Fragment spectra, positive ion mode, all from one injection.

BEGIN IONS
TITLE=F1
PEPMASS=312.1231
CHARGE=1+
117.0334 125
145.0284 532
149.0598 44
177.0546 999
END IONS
Composition C18H18NO4+; not identified further. Confidence 1.00. It comes off at 2.0 min.
Assigned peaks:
m/z 177.0546 C10H9O3+
m/z 149.0598 C9H9O2+
m/z 145.0284 C9H5O2+
m/z 117.0334 C8H5O+

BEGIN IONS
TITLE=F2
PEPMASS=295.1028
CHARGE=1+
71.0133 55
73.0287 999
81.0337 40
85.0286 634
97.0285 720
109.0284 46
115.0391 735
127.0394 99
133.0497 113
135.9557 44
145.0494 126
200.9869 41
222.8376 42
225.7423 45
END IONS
Composition C11H19O9+; not identified further. Confidence 1.00. It comes off at 2.2 min.
Assigned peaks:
m/z 145.0494 C6H9O4+
m/z 133.0497 C5H9O4+
m/z 127.0394 C6H7O3+
m/z 115.0391 C5H7O3+
m/z 109.0284 C6H5O2+
m/z 97.0285 C5H5O2+
m/z 85.0286 C4H5O2+
m/z 81.0337 C5H5O+
m/z 73.0287 C3H5O2+
m/z 71.0133 C3H3O2+

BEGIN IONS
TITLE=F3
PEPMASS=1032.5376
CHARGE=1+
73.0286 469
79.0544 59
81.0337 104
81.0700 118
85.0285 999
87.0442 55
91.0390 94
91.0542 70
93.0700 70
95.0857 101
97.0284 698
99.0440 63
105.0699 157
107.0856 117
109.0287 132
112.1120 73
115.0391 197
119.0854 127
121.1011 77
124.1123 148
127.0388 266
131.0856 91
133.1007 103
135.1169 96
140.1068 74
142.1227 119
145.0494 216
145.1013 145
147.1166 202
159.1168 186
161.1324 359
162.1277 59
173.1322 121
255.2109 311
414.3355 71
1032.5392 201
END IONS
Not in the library, but it fragments like Tomatine (CC1CCC2(NC1)OC1CC3C4CCC5CC(OC6OC(CO)C(OC7OC(CO)C(O)C(OC8OCC(O)C(O)C8O)C7OC7OC(CO)C(O)C(O)C7O)C(O)C6O)CCC5(C)C4CCC3(C)C1C2C) offset by -2.0157 = -H2. Ion C50H82NO21+, neutral C50H81NO21. Treat the relationship as a lead only. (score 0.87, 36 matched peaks). It comes off at 2.5 min.
Assigned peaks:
m/z 1032.5392 precursor
m/z 414.3355 C27H44NO2+
m/z 255.2109 C19H27+
m/z 173.1322 C13H17+
m/z 161.1324 C12H17+
m/z 159.1168 C12H15+
m/z 147.1166 C11H15+
m/z 145.1013 C11H13+
m/z 145.0494 C6H9O4+
m/z 135.1169 C10H15+
m/z 133.1007 C10H13+
m/z 131.0856 C10H11+
m/z 127.0388 C6H7O3+
m/z 124.1123 C8H14N+
m/z 119.0854 C9H11+
m/z 115.0391 C5H7O3+
m/z 109.0287 C6H5O2+
m/z 107.0856 C8H11+
m/z 105.0699 C8H9+
m/z 99.0440 C5H7O2+
m/z 97.0284 C5H5O2+
m/z 95.0857 C7H11+
m/z 93.0700 C7H9+
m/z 91.0542 C7H7+
m/z 91.0390 C3H7O3+
m/z 87.0442 C4H7O2+
m/z 85.0285 C4H5O2+
m/z 81.0700 C6H9+
m/z 81.0337 C5H5O+
m/z 79.0544 C6H7+
m/z 73.0286 C3H5O2+

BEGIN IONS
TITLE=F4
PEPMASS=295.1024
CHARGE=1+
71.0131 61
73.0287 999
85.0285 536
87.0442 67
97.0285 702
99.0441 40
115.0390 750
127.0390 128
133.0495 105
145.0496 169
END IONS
Composition C11H19O9+; not identified further. Confidence 1.00. It comes off at 2.5 min.
Assigned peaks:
m/z 145.0496 C6H9O4+
m/z 133.0495 C5H9O4+
m/z 127.0390 C6H7O3+
m/z 115.0390 C5H7O3+
m/z 99.0441 C5H7O2+
m/z 97.0285 C5H5O2+
m/z 87.0442 C4H7O2+
m/z 85.0285 C4H5O2+
m/z 73.0287 C3H5O2+
m/z 71.0131 C3H3O2+

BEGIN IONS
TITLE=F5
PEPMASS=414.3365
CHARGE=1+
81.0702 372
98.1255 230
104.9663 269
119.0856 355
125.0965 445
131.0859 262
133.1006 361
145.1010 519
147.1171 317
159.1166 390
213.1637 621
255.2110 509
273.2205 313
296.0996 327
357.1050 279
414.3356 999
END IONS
Composition C27H44NO2+; not identified further. Confidence 0.91. It comes off at 2.5 min.
Assigned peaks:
m/z 414.3356 precursor
m/z 273.2205 C19H29O+
m/z 255.2110 C19H27+
m/z 213.1637 C16H21+
m/z 159.1166 C12H15+
m/z 147.1171 C11H15+
m/z 145.1010 C11H13+
m/z 133.1006 C10H13+
m/z 131.0859 C10H11+
m/z 125.0965 C8H13O+
m/z 119.0856 C9H11+
m/z 81.0702 C6H9+

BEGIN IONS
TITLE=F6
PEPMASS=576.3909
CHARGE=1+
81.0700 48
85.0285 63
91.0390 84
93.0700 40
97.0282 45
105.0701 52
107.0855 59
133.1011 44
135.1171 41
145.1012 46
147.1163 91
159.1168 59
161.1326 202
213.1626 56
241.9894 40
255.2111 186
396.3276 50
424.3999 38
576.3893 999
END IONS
Composition C33H54NO7+; not identified further. Confidence 0.98. It comes off at 2.5 min.
Assigned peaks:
m/z 576.3893 precursor
m/z 255.2111 C19H27+
m/z 161.1326 C12H17+
m/z 159.1168 C12H15+
m/z 147.1163 C11H15+
m/z 145.1012 C11H13+
m/z 135.1171 C10H15+
m/z 133.1011 C10H13+
m/z 107.0855 C8H11+
m/z 105.0701 C8H9+
m/z 97.0282 C5H5O2+
m/z 93.0700 C7H9+
m/z 91.0390 C3H7O3+
m/z 85.0285 C4H5O2+
m/z 81.0700 C6H9+

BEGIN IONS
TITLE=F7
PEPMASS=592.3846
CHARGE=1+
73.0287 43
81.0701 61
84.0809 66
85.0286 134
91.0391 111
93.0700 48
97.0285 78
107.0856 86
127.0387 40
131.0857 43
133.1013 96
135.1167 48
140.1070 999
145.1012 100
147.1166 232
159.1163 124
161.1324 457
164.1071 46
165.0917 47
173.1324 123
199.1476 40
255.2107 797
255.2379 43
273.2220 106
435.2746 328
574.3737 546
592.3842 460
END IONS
Composition C33H54NO8+; not identified further. Confidence 0.99. It comes off at 2.6 min.
Assigned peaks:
m/z 592.3842 precursor
m/z 574.3737 C33H52NO7+
m/z 435.2746 C25H39O6+
m/z 273.2220 C19H29O+
m/z 255.2107 C19H27+
m/z 199.1476 C15H19+
m/z 173.1324 C13H17+
m/z 165.0917 C10H13O2+
m/z 164.1071 C10H14NO+
m/z 161.1324 C12H17+
m/z 159.1163 C12H15+
m/z 147.1166 C11H15+
m/z 145.1012 C11H13+
m/z 140.1070 C8H14NO+
m/z 135.1167 C10H15+
m/z 133.1013 C10H13+
m/z 131.0857 C10H11+
m/z 127.0387 C6H7O3+
m/z 107.0856 C8H11+
m/z 97.0285 C5H5O2+
m/z 93.0700 C7H9+
m/z 91.0391 C3H7O3+
m/z 85.0286 C4H5O2+
m/z 84.0809 C5H10N+
m/z 81.0701 C6H9+
m/z 73.0287 C3H5O2+

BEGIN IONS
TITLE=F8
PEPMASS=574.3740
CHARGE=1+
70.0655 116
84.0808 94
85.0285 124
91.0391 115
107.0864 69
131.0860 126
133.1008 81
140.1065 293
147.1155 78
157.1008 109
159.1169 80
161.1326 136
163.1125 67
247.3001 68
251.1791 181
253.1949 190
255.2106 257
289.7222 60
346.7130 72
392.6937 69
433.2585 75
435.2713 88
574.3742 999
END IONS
Likely formula C33H51NO7 ([M+H]+, ion C33H52NO7+). Likely class: Steroids and steroid derivatives. Confidence 0.92. It comes off at 2.6 min.
Assigned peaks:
m/z 574.3742 precursor
m/z 433.2585 C25H37O6+
m/z 255.2106 C19H27+
m/z 253.1949 C19H25+
m/z 251.1791 C19H23+
m/z 163.1125 C11H15O+
m/z 161.1326 C12H17+
m/z 159.1169 C12H15+
m/z 157.1008 C12H13+
m/z 140.1065 C8H14NO+
m/z 133.1008 C10H13+
m/z 131.0860 C10H11+
m/z 107.0864 C8H11+
m/z 91.0391 C3H7O3+
m/z 85.0285 C4H5O2+
m/z 84.0808 C5H10N+
m/z 70.0655 C4H8N+

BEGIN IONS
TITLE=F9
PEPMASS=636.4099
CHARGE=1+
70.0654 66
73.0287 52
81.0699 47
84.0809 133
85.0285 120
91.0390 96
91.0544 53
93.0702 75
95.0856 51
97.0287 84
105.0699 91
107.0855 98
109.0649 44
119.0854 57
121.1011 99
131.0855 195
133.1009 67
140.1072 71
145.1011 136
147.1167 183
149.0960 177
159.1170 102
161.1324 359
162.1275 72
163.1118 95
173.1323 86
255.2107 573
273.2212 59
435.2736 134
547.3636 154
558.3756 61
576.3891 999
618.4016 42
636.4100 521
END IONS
Likely formula C35H57NO9 ([M+H]+, ion C35H58NO9+). Confidence 0.94. It comes off at 2.7 min.
Ranked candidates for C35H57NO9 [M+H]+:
CC(=O)OC1CC(C)CNC12OC1CC3C4CCC5CC(OC6OC(CO)C(O)C(O)C6O)CCC5(C)C4CCC3(C)C1C2C (in silico) 0.18
none of these 0.82
Assigned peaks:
m/z 636.4100 precursor
m/z 618.4016 C35H56NO8+
m/z 576.3891 C33H54NO7+
m/z 547.3636 C32H51O7+
m/z 435.2736 C25H39O6+
m/z 273.2212 C19H29O+
m/z 255.2107 C19H27+
m/z 173.1323 C13H17+
m/z 163.1118 C11H15O+
m/z 162.1275 C11H16N+
m/z 161.1324 C12H17+
m/z 159.1170 C12H15+
m/z 149.0960 C10H13O+
m/z 147.1167 C11H15+
m/z 145.1011 C11H13+
m/z 140.1072 C8H14NO+
m/z 133.1009 C10H13+
m/z 131.0855 C10H11+
m/z 119.0854 C9H11+
m/z 109.0649 C7H9O+
m/z 107.0855 C8H11+
m/z 105.0699 C8H9+
m/z 97.0287 C5H5O2+
m/z 95.0856 C7H11+
m/z 93.0702 C7H9+
m/z 91.0544 C7H7+
m/z 91.0390 C3H7O3+
m/z 85.0285 C4H5O2+
m/z 84.0809 C5H10N+
m/z 81.0699 C6H9+
m/z 73.0287 C3H5O2+
m/z 70.0654 C4H8N+

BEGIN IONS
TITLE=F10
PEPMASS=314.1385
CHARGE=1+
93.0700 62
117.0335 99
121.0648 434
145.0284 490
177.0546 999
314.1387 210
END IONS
feruloyltyramine, C18H19NO4, [M+H]+, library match (level 2). SMILES COc1cc(C=CC(=O)NCCc2ccc(O)cc2)ccc1O. It comes off at 2.8 min.
Assigned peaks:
m/z 314.1387 precursor
m/z 177.0546 C10H9O3+ feruloyl acylium
m/z 145.0284 C9H5O2+
m/z 121.0648 C8H9O+ from *CCc1ccc(O)cc1
m/z 117.0335 C8H5O+
m/z 93.0700 C7H9+

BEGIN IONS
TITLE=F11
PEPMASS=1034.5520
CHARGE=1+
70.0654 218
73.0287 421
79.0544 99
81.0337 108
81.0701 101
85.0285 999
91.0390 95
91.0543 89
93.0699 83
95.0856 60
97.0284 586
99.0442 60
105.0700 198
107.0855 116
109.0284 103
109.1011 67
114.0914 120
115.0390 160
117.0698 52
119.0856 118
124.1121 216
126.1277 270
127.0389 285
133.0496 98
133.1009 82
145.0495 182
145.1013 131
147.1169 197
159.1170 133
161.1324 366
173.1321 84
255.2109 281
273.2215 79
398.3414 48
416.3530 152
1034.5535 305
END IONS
Neutral formula C50H83NO21 ([M+H]+); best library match Tomatine, SMILES CC1CCC2(NC1)OC1CC3C4CCC5CC(OC6OC(CO)C(OC7OC(CO)C(O)C(OC8OCC(O)C(O)C8O)C7OC7OC(CO)C(O)C(O)C7O)C(O)C6O)CCC5(C)C4CCC3(C)C1C2C. Regioisomers cannot be ruled out by MS2. It comes off at 2.8 min.
Assigned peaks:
m/z 1034.5535 precursor
m/z 416.3530 C27H46NO2+
m/z 273.2215 C19H29O+
m/z 255.2109 C19H27+
m/z 173.1321 C13H17+
m/z 161.1324 C12H17+
m/z 159.1170 C12H15+
m/z 147.1169 C11H15+
m/z 145.1013 C11H13+
m/z 145.0495 C6H9O4+
m/z 133.1009 C10H13+
m/z 133.0496 C5H9O4+
m/z 127.0389 C6H7O3+
m/z 126.1277 C8H16N+
m/z 124.1121 C8H14N+
m/z 119.0856 C9H11+
m/z 117.0698 C9H9+
m/z 115.0390 C5H7O3+
m/z 114.0914 C6H12NO+
m/z 109.1011 C8H13+
m/z 109.0284 C6H5O2+
m/z 107.0855 C8H11+
m/z 105.0700 C8H9+
m/z 99.0442 C5H7O2+
m/z 97.0284 C5H5O2+
m/z 95.0856 C7H11+
m/z 93.0699 C7H9+
m/z 91.0543 C7H7+
m/z 91.0390 C3H7O3+
m/z 85.0285 C4H5O2+
m/z 81.0701 C6H9+
m/z 81.0337 C5H5O+
m/z 79.0544 C6H7+
m/z 73.0287 C3H5O2+
m/z 70.0654 C4H8N+

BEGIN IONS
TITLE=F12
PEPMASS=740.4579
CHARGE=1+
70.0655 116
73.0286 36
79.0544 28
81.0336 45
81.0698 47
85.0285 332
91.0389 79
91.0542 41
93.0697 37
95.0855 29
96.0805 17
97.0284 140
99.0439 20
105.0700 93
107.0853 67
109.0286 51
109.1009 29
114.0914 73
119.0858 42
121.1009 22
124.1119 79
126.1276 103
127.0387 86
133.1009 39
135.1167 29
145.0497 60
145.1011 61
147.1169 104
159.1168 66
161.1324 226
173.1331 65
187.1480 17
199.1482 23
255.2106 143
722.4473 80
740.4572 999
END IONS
Likely formula C39H65NO12 ([M+H]+, ion C39H66NO12+). Confidence 0.99. It comes off at 2.8 min.
Ranked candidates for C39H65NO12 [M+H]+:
gamma-Tomatine, CC1CCC2(NC1)OC1CC3C4CCC5CC(OC6OC(CO)C(OC7OC(CO)C(O)C(O)C7O)C(O)C6O)CCC5(C)C4CCC3(C)C1C2C 0.30
CC1CCC2(NC1)OC1CC3C4CCC5CC(OC6OC(CO)C(O)C(O)C6OC6OC(CO)C(O)C(O)C6O)CCC5(C)C4CCC3(C)C1C2C (in silico) 0.03
none of these 0.67
Assigned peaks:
m/z 740.4572 precursor
m/z 722.4473 C39H64NO11+
m/z 255.2106 C19H27+
m/z 199.1482 C15H19+
m/z 187.1480 C14H19+
m/z 173.1331 C13H17+
m/z 161.1324 C12H17+
m/z 159.1168 C12H15+
m/z 147.1169 C11H15+
m/z 145.1011 C11H13+
m/z 145.0497 C6H9O4+
m/z 135.1167 C10H15+
m/z 133.1009 C10H13+
m/z 127.0387 C6H7O3+
m/z 126.1276 C8H16N+
m/z 124.1119 C8H14N+
m/z 119.0858 C9H11+
m/z 114.0914 C6H12NO+
m/z 109.1009 C8H13+
m/z 109.0286 C6H5O2+
m/z 107.0853 C8H11+
m/z 105.0700 C8H9+
m/z 99.0439 C5H7O2+
m/z 97.0284 C5H5O2+
m/z 96.0805 C6H10N+
m/z 95.0855 C7H11+
m/z 93.0697 C7H9+
m/z 91.0542 C7H7+
m/z 91.0389 C3H7O3+
m/z 85.0285 C4H5O2+
m/z 81.0698 C6H9+
m/z 81.0336 C5H5O+
m/z 79.0544 C6H7+
m/z 73.0286 C3H5O2+
m/z 70.0655 C4H8N+

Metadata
The study covers: Homo sapiens, Solanum lycopersicum
MS platform: Q Exactive
Study design: Benchmark dataset of mixtures of four extracts (human serum reference material, two human fecal samples, tomato seedling) combined at defined ratios. Runs were acquired on a Q Exactive under three chromatographic conditions to test ordination methods on gradients of sample proportions.
Run details: group: mixture percent fecal 1_fecal 2_tomato_serum: 0_0_75_25; method: C18-polar chromatography, positive mode, Q Exactive; extract: 70/30 methanol/water, SPE; material: mixture of extracts
Study: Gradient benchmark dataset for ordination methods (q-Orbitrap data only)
